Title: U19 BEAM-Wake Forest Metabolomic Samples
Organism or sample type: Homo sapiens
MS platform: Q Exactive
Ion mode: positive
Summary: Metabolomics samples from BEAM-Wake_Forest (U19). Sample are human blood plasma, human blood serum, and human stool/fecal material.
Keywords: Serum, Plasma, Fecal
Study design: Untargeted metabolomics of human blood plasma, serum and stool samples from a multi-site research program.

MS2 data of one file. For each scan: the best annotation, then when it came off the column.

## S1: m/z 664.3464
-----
67.0546[19] "C5H7+"
79.0544[19] "C6H7+"
81.0701[20] "C6H9+"
91.0543[29] "C7H7+"
93.0700[20] "C7H9+"
95.0856[19] "C7H11+"
105.0700[16] "C8H9+"
106.0653[27] "C7H8N+"
119.0859[25] "C9H11+"
122.0603[76] "C7H8NO+"
133.1015[16] "C10H13+"
134.0602[21] "C8H8NO+"
140.0710[43] "C7H10NO2+"
152.0708[47] "C8H10NO2+"
170.0815[14] "C8H12NO3+"
188.0921[100] "C8H14NO4+"
220.0368[31] "C7H11NO5P+"
361.2736[67] "C23H37O3+"
-----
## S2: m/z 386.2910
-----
60.0813[23] "C3H10N+"
64.9779[6]
67.0547[9] "C5H7+"
81.0700[23] "C6H9+"
83.0857[23] "C6H11+"
85.0285[13] "C4H5O2+"
90.9766[8]
95.0856[59] "C7H11+"
96.9818[5]
104.9112[5]
105.0701[9] "C8H9+"
109.1014[52] "C8H13+"
110.1048[7]
123.1172[15] "C9H15+"
165.1640[26] "C12H21+"
183.1749[21] "C12H23O+"
309.7056[5]
386.2907[100] "C21H40NO5+ (precursor)"
-----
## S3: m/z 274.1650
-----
60.0812[11] "C3H10N+"
85.0285[100] "C4H5O2+"
85.1013[12] "C6H13+"
86.0318[4]
90.9765[7]
94.8723[5]
111.0805[6] "C7H11O+"
121.1019[5] "C9H13+"
171.9931[6]
193.1226[7] "C12H17O2+"
215.1279[16] "C11H19O4+"
239.1280[9] "C13H19O4+"
-----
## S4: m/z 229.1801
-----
55.0547[16] "C4H7+"
67.0546[20] "C5H7+"
69.0702[21] "C5H9+"
81.0701[50] "C6H9+"
83.0857[52] "C6H11+"
93.0699[22] "C7H9+"
95.0856[100] "C7H11+"
107.0856[15] "C8H11+"
109.1014[43] "C8H13+"
118.9495[18]
119.0858[15] "C9H11+"
121.9730[15]
128.9509[14]
165.9628[16]
175.1488[41] "C13H19+"
176.1521[14]
184.8894[23]
229.1801[24] "C13H25O3+ (precursor)"
-----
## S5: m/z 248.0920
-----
78.1106[3]
84.0445[47] "C4H6NO+"
91.0542[25] "C7H7+"
102.0550[19] "C4H8NO2+"
116.0709[5] "C5H10NO2+"
124.0871[30]
125.0906[4]
130.0502[100] "C5H8NO3+"
131.0535[5]
136.0761[16] "C8H10NO+"
137.0795[6]
152.0707[11] "C8H10NO2+"
163.8263[3]
188.0712[7] "C11H10NO2+"
206.1411[4]
224.9278[7]
230.1386[6]
236.9244[4]
-----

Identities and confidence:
S1 (664.3464): Likely formula C31H54NO12P ([M+H]+, ion C31H55NO12P+). Retention time: 4.9 min.
Chance of each structure for C31H54NO12P [M+H]+: CCCCCC=CCC=CCC=CCC=CCCCC(=O)OC(CO)COP(=O)(O)OCCNCC1(O)OCC(O)C(O)C1O (in silico) 0.14; CCCCCC=CCC=CCC=CCC=CCCCC(=O)OCC(O)COP(=O)(O)OCCNCC1(O)OCC(O)C(O)C1O (in silico) 0.08; not listed 0.78
S2 (386.2910): Composition C21H40NO5+; not identified further. Retention time: 4.4 min.
S3 (274.1650): CAR 6:1;O, C13H23NO5, [M+H]+; acylcarnitine by its class-specific fragments. Retention time: 2.9 min.
S4 (229.1801): Composition C13H25O3+; not identified further. Retention time: 4.5 min.
S5 (248.0920): Composition C13H14NO4+; not identified further. Class: Carboxylic acids and derivatives. Retention time: 2.0 min.
Chance of each structure: N-Phenylacetylglutamic acid, O=C(O)CCC(NC(=O)Cc1ccccc1)C(=O)O as [M+H-H2O]+ 0.30; 5-oxo-1-(2-phenylacetyl)pyrrolidine-2-carboxylic acid, O=C(O)C1CCC(=O)N1C(=O)Cc1ccccc1 as [M+H]+ 0.04; N-(2,6-dioxooxan-3-yl)-2-phenylacetamide, O=C(Cc1ccccc1)NC1CCC(=O)OC1=O as [M+H]+ 0.03; not listed 0.63
